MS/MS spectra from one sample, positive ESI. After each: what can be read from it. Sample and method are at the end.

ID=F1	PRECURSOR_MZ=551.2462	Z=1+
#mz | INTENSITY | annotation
187.1068 | 100.0 | C8H15N2O3+
223.1069 | 91.8 | C11H15N2O3+
267.0972 | 35.9 | 
251.1030 | 19.5 | 
136.0746 | 16.9 | C8H10NO+
225.0842 | 15.8 | 
224.1116 | 15.2 | 
301.1494 | 14.0 | 
188.1105 | 11.6 | 
197.0918 | 9.0 | C9H13N2O3+
284.1243 | 8.9 | C12H18N3O5+
184.1080 | 7.1 | C8H14N3O2+
178.0853 | 6.5 | C10H12NO2+
217.0784 | 6.3 | 
242.0773 | 5.9 | C9H12N3O5+
278.1128 | 5.5 | C13H16N3O4+
242.1145 | 5.1 | 
252.0976 | 5.1 | C11H14N3O4+
307.1599 | 4.8 | C11H23N4O6+
223.0690 | 4.7 | 
365.1472 | 4.5 | C21H21N2O4+
110.0704 | 4.2 | C5H8N3+
129.1044 | 4.1 | 
-> C24H35N6O9+; most likely C24H34N6O9 as [M+H]+. No structure assigned. Class: Polypeptides. (p = 0.95). Observed at 157 s.
Ranked candidates for C24H34N6O9 [M+H]+: CC(NC(=O)C1CCCN1C(=O)C(CC(N)=O)NC(=O)C(Cc1ccc(O)cc1)NC(=O)C(N)CO)C(=O)O (in silico) 0.22; not listed 0.78

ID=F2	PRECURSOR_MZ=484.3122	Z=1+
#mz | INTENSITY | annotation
211.1429 | 100.0 | C11H19N2O2+
169.0970 | 95.0 | C8H13N2O2+
282.1793 | 84.4 | 
141.1013 | 71.9 | C7H13N2O+
183.1500 | 39.5 | 
203.1378 | 26.5 | C9H19N2O3+
185.1293 | 26.2 | 
136.0754 | 25.0 | C8H10NO+
86.0970 | 22.4 | C5H12N+
157.1338 | 19.6 | C8H17N2O+
371.2260 | 17.2 | 
283.1842 | 16.6 | 
110.0713 | 15.2 | C5H8N3+
84.0460 | 13.9 | 
184.0709 | 13.6 | C7H10N3O3+
367.2716 | 13.5 | 
254.1863 | 12.2 | C13H24N3O2+
116.0691 | 12.1 | 
120.0800 | 11.9 | 
142.1033 | 11.4 | 
213.1215 | 10.8 | C8H15N5O2+•
129.1027 | 10.7 | C6H13N2O+
227.1049 | 10.2 | C13H13N3O+•
212.1490 | 9.9 | 
126.0555 | 9.8 | C6H8NO2+
229.1517 | 9.6 | 
239.1128 | 9.6 | C10H15N4O3+
155.0786 | 9.0 | 
197.1328 | 8.6 | C15H17+
201.1185 | 8.4 | 
200.1372 | 8.4 | 
173.1269 | 8.2 | 
184.1527 | 7.7 | 
240.1356 | 7.6 | 
369.1780 | 7.5 | 
156.0749 | 7.0 | 
-> C23H42N5O6+; most likely C23H41N5O6 as [M+H]+. No structure assigned. Class: Polypeptides. (p = 0.94). Observed at 206 s.

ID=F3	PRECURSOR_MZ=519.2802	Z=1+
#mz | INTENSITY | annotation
211.1428 | 100.0 | C11H19N2O2+
120.0813 | 66.6 | 
116.0710 | 62.8 | C5H10NO2+
229.1556 | 41.7 | 
263.1370 | 37.4 | 
239.1369 | 31.8 | 
257.1492 | 16.0 | C12H21N2O4+
183.1497 | 11.9 | C10H19N2O+
212.1484 | 11.6 | 
86.0969 | 10.4 | C5H12N+
136.0748 | 8.1 | C8H10NO+
159.0912 | 8.1 | C10H11N2+
264.1385 | 8.0 | 
129.1025 | 7.5 | C6H13N2O+
201.1233 | 7.2 | C9H17N2O3+
230.1561 | 6.7 | 
121.0858 | 6.0 | 
240.1388 | 5.9 | 
185.0916 | 5.8 | C8H13N2O3+
162.0543 | 5.7 | C9H8NO2+
117.0743 | 4.9 | 
155.0818 | 4.9 | C7H11N2O2+
226.1542 | 4.4 | C11H20N3O2+
167.1183 | 4.4 | C9H15N2O+
215.1394 | 4.4 | C10H19N2O3+
130.0649 | 4.3 | C9H8N+
217.1308 | 4.2 | 
98.0604 | 4.1 | C5H8NO+
175.1214 | 4.0 | 
-> Composition C26H39N4O7+; not identified further. Class: Carboxylic acids and derivatives. (p = 0.91). Observed at 218 s.

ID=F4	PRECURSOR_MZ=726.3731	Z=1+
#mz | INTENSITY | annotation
213.1585 | 100.0 | C11H21N2O2+
185.1636 | 99.8 | C10H21N2O+
360.2273 | 20.6 | 
726.3821 | 20.2 | C40H49FN7O5+ (precursor)
260.1959 | 20.1 | C12H26N3O3+
186.1685 | 15.1 | 
147.1131 | 14.2 | C6H15N2O2+
214.1620 | 14.2 | 
120.0796 | 13.9 | 
215.1420 | 8.9 | C15H19O+
190.0483 | 8.1 | 
315.2075 | 7.3 | C16H28FN2O3+
475.2690 | 7.0 | 
724.3930 | 7.0 | 
723.3640 | 6.8 | 
263.1047 | 6.7 | C11H12FN6O+
590.2864 | 6.5 | 
378.1351 | 6.3 | 
620.2988 | 6.1 | 
145.0468 | 5.5 | 
620.7873 | 5.4 | 
352.1028 | 5.4 | 
724.2976 | 5.2 | 
233.1681 | 5.1 | 
334.0988 | 4.9 | 
457.2227 | 4.6 | 
207.0643 | 4.5 | C11H11O4+
439.3049 | 4.5 | 
228.1301 | 4.5 | C5H18N5O5+
261.1649 | 4.3 | C17H22FO+
677.3152 | 4.3 | 
177.0465 | 4.1 | 
261.2005 | 4.1 | 
227.1213 | 4.0 | 
-> Ion C40H49FN7O5+; neutral C40H48FN7O5, RDBE 20; structure open. Observed at 220 s.

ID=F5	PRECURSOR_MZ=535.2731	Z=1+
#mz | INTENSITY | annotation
245.1483 | 100.0 | C11H21N2O4+
225.1588 | 66.7 | C12H21N2O2+
263.1382 | 60.7 | C14H19N2O3+
116.0706 | 53.5 | C5H10NO2+
120.0814 | 49.0 | 
132.0656 | 42.9 | C5H10NO3+
253.1524 | 23.1 | 
273.1411 | 17.3 | 
136.0748 | 15.9 | C8H10NO+
243.1667 | 13.3 | 
215.1361 | 12.8 | 
277.1232 | 12.3 | 
112.0769 | 11.8 | 
86.0985 | 11.3 | 
246.1514 | 11.3 | 
130.0871 | 10.1 | 
276.1316 | 9.4 | 
197.1296 | 9.1 | 
166.0864 | 8.4 | C9H12NO2+
226.1633 | 8.3 | 
121.0836 | 7.9 | 
225.1219 | 6.6 | C11H17N2O3+
243.1385 | 6.4 | 
264.1420 | 5.9 | 
254.1598 | 5.9 | C10H24NO6+
129.1019 | 5.7 | C6H13N2O+
143.1191 | 5.6 | 
110.0679 | 5.2 | 
84.0450 | 5.1 | C4H6NO+
217.1295 | 5.0 | C8H17N4O3+
133.0686 | 4.9 | 
231.1101 | 4.8 | 
117.0741 | 4.5 | 
227.1435 | 4.5 | 
130.0652 | 4.5 | C9H8N+
271.1640 | 4.4 | C13H23N2O4+
-> Composition C26H39N4O8+; not identified further. Class: Polypeptides. (p = 0.94). Observed at 221 s.

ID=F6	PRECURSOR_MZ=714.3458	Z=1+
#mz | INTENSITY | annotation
187.1436 | 100.0 | C9H19N2O2+
215.1385 | 82.3 | C10H19N2O3+
136.0759 | 68.5 | C8H10NO+
120.0816 | 47.5 | 
205.0977 | 47.1 | 
280.1288 | 35.6 | 
227.1733 | 28.6 | 
500.2133 | 25.7 | C24H30N5O7+
221.0916 | 24.6 | C11H13N2O3+
368.1575 | 22.8 | 
242.1487 | 22.7 | C11H20N3O3+
177.1009 | 21.0 | C10H13N2O+
337.1490 | 17.8 | 
147.0776 | 17.6 | 
378.2004 | 17.2 | C19H28N3O5+
468.3172 | 16.6 | 
435.2225 | 16.3 | 
188.1476 | 13.6 | 
199.1794 | 13.5 | C11H23N2O+
340.2563 | 12.5 | C16H32N6O2+•
714.3477 | 10.5 | C34H48N7O10+ (precursor)
317.1845 | 10.4 | C18H25N2O3+
340.1640 | 10.3 | C19H22N3O3+
334.1802 | 10.3 | C22H24NO2+
356.1867 | 9.7 | 
501.2151 | 9.4 | 
319.1390 | 8.9 | 
228.1342 | 8.8 | C10H18N3O3+
554.2997 | 8.6 | 
289.1927 | 8.5 | 
341.2184 | 8.2 | C16H29N4O4+
216.1401 | 8.1 | 
567.3951 | 8.0 | 
341.2581 | 7.7 | C22H33N2O+
355.2317 | 7.2 | 
262.1161 | 6.9 | 
-> C34H48N7O10+; most likely C34H47N7O10 as [M+H]+. No structure assigned. (p = 0.94). Observed at 228 s.

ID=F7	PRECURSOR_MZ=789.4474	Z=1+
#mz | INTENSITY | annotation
472.2778 | 100.0 | 
298.1753 | 45.8 | C14H24N3O4+
280.1656 | 37.4 | C14H22N3O3+
397.2443 | 27.9 | 
619.3453 | 27.8 | 
473.2745 | 27.2 | 
615.3484 | 22.0 | C31H47N6O7+
597.3391 | 20.5 | 
318.1782 | 18.6 | 
185.0899 | 18.0 | C6H11N5O2+•
789.4454 | 16.6 | C38H61N8O10+ (precursor)
484.2550 | 15.4 | C25H34N5O5+
714.4216 | 15.4 | 
120.0806 | 15.0 | 
171.1140 | 15.0 | 
314.1466 | 12.5 | 
270.1794 | 12.2 | C11H22N6O2+•
332.1599 | 11.1 | 
427.2326 | 11.0 | 
445.2511 | 10.8 | 
415.2394 | 10.7 | 
616.3483 | 9.8 | 
398.2459 | 9.8 | 
598.3446 | 9.0 | 
299.1808 | 8.8 | 
620.3576 | 8.3 | 
215.1386 | 7.9 | C10H19N2O3+
468.2774 | 7.8 | 
587.3570 | 7.7 | 
288.1880 | 7.3 | 
369.2480 | 6.9 | 
167.0831 | 6.8 | 
502.2648 | 6.7 | 
369.2140 | 6.5 | C18H25N8O+
372.1995 | 6.3 | 
715.4154 | 6.2 | 
-> C38H61N8O10+; most likely C38H60N8O10 as [M+H]+. No structure assigned. Class: Polypeptides. (p = 0.95). Observed at 245 s.

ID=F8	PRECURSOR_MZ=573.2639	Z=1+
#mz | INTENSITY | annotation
397.2350 | 100.0 | C23H34NaO4+
398.2428 | 28.2 | 
399.2444 | 14.6 | 
199.1481 | 11.2 | C15H19+
200.0225 | 9.6 | 
86.0988 | 9.2 | 
573.2696 | 7.7 | C29H42NaO10+ (precursor)
159.0895 | 7.1 | 
195.0846 | 7.0 | 
157.1292 | 6.9 | 
209.0929 | 6.4 | C13H14NaO+
272.0949 | 6.2 | 
111.0801 | 6.1 | C7H11O+
185.0948 | 6.1 | C13H13O+
199.0216 | 6.1 | C6H8NaO6+
244.1102 | 5.9 | 
195.1469 | 5.8 | 
325.1685 | 5.7 | 
284.1413 | 5.6 | 
193.0921 | 5.5 | 
183.1173 | 5.3 | C14H15+
143.0766 | 5.2 | 
557.3281 | 5.2 | 
147.0450 | 5.1 | 
303.1175 | 5.1 | 
95.0497 | 4.9 | C6H7O+
122.0673 | 4.9 | 
186.0883 | 4.9 | 
192.1131 | 4.9 | 
379.1828 | 4.9 | 
151.1094 | 4.9 | C8H16NaO+
169.1021 | 4.9 | 
223.1551 | 4.9 | 
113.0692 | 4.7 | 
137.0599 | 4.7 | C8H9O2+
176.0958 | 4.6 | 
-> Composition C29H42NaO10+; not identified further. (p = 0.92). Observed at 346 s.

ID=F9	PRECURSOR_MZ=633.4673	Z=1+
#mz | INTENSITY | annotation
337.2341 | 100.0 | C18H34NaO4+
633.4601 | 19.2 | 
338.2370 | 13.9 | 
319.2220 | 8.6 | 
323.1980 | 5.0 | 
339.2513 | 4.6 | C20H35O4+
-> Composition C36H66NaO7+; not identified further. (p = 0.90). Observed at 478 s.

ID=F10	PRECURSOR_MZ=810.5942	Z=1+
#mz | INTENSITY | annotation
184.0715 | 100.0 | C9H12O4+•
207.9988 | 31.3 | 
146.9821 | 14.3 | 
810.5923 | 9.4 | C46H85NO8P+ (precursor)
185.0796 | 8.3 | C9H13O4+
627.5477 | 6.0 | 
570.3382 | 4.3 | 
249.0732 | 4.1 | C6H18O8P+
-> Composition C46H85NO8P+; not identified further. Class: Glycerophospholipids. (p = 0.97). Observed at 789 s.

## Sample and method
Organism: Mus musculus
MS platform: maXis
Extract: methanol-water (7:3)
Background: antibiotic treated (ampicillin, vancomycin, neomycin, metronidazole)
Material: caecum
Health: healthy
Treatment: gavage of Glycocholic acid
Method: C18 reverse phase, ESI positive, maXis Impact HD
Dataset: Antibiotic Mice All Tissue
Repository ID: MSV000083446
